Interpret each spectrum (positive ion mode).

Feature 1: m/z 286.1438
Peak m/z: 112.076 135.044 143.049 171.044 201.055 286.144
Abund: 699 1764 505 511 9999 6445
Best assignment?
C17H19NO3, seen as [M+H]+. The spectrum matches Piperine, O=C(C=CC=Cc1ccc2c(c1)OCO2)N1CCCCC1 (MSI level 2). Retention time: 5.4 min.
Fragment ions: 112.076: C6H10NO+ from *C(=O)N1CCCCC1 | 135.044: C8H7O2+ | 143.049: C10H7O+ | 171.044: C11H7O2+ | 201.055: C12H9O3+ from *C(=O)C=CC=Cc1ccc2c(c1)OCO2 | 286.144: precursor

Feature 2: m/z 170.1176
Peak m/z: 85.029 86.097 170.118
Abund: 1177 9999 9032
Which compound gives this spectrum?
Composition C9H16NO2+; not identified further. Confidence 0.99. Retention time: 3.2 min.
Fragment ions: 85.029: C4H5O2+ | 86.097: C5H12N+ | 170.118: precursor

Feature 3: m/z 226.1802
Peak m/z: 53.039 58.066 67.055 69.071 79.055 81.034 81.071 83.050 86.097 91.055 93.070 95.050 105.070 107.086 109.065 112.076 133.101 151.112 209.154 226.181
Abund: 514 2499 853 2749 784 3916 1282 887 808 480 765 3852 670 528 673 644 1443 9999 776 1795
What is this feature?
Ion C13H24NO2+, likely [M+H]+ of C13H23NO2; structure open. Confidence 0.98. Retention time: 4.2 min.
Fragment ions: 53.039: C4H5+ | 58.066: C3H8N+ | 67.055: C5H7+ | 69.071: C5H9+ | 79.055: C6H7+ | 81.034: C5H5O+ | 81.071: C6H9+ | 83.050: C5H7O+ | 86.097: C5H12N+ | 91.055: C7H7+ | 93.070: C7H9+ | 95.050: C6H7O+ | 105.070: C8H9+ | 107.086: C8H11+ | 109.065: C7H9O+ | 112.076: C6H10NO+ | 133.101: C10H13+ | 151.112: C10H15O+ | 209.154: C13H21O2+ | 226.181: precursor
Candidates for C13H23NO2 [M+H]+, with the chance of each: CCCCCC=CC=CC(=O)NCCCO (in silico) 0.14 | other 0.86

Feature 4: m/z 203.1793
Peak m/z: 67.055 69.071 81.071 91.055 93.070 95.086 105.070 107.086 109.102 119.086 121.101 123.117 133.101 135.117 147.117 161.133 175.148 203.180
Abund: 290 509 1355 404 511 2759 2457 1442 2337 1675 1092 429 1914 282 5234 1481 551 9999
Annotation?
Composition C15H23+; not identified further. Confidence 1.00. Retention time: 5.2 min.
Fragment ions: 67.055: C5H7+ | 69.071: C5H9+ | 81.071: C6H9+ | 91.055: C7H7+ | 93.070: C7H9+ | 95.086: C7H11+ | 105.070: C8H9+ | 107.086: C8H11+ | 109.102: C8H13+ | 119.086: C9H11+ | 121.101: C9H13+ | 123.117: C9H15+ | 133.101: C10H13+ | 135.117: C10H15+ | 147.117: C11H15+ | 161.133: C12H17+ | 175.148: C13H19+ | 203.180: precursor

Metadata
Species named by the depositors: Homo sapiens
MS platform: Q Exactive
Run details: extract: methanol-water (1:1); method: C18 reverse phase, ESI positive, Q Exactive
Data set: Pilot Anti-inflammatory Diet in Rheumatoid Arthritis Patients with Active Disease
Tags: rheumatoid arthritis, diet
